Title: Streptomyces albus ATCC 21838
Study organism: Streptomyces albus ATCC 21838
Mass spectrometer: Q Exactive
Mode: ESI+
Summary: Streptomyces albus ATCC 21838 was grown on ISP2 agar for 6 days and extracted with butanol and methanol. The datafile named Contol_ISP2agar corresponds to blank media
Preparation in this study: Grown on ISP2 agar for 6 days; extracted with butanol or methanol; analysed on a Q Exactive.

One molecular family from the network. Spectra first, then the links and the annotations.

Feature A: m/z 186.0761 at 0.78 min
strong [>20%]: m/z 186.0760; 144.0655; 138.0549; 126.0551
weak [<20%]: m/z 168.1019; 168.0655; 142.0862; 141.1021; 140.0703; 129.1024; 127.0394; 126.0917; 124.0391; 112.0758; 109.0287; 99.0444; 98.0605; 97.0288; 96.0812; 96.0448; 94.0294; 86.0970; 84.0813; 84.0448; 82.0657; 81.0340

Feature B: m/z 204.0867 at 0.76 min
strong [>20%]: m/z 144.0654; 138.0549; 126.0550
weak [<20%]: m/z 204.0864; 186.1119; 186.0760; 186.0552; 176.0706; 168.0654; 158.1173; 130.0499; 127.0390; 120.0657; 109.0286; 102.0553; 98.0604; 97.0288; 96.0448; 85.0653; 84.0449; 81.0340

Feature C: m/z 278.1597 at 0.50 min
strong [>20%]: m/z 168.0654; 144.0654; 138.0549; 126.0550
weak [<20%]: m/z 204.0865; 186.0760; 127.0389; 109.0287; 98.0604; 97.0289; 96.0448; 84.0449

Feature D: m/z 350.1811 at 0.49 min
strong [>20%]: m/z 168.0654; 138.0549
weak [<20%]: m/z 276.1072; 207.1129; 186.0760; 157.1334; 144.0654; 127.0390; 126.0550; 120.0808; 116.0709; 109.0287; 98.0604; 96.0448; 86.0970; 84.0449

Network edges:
D = A +C7H16O4 (164.1049)
D = C +C3H4O2 (72.0213)
D = B +C7H14O3 (146.0944)

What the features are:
A: Level 2: N-acetylglucosamine | C8H15NO6 | [M+H-2H2O]+ | CC(=O)NC1C(O)OC(CO)C(O)C1O Could also be N-Acetyl-D-Mannosamine (CC(O)=NC(C=O)C(O)C(O)C(O)CO). Class: Organooxygen compounds.
D: Likely formula C15H27NO8 ([M+H]+, ion C15H28NO8+). Class: Organooxygen compounds.
C: Likely formula C12H23NO6 ([M+H]+, ion C12H24NO6+). Class: Organooxygen compounds.
B: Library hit: N-acetylglucosamine; C8H15NO6; [M+H-H2O]+; CC(=O)NC1C(O)OC(CO)C(O)C1O. Alternative with the same formula: N-Acetyl-D-Mannosamine (CC(O)=NC(C=O)C(O)C(O)C(O)CO). Class: Organic oxygen compounds / Organooxygen compounds.
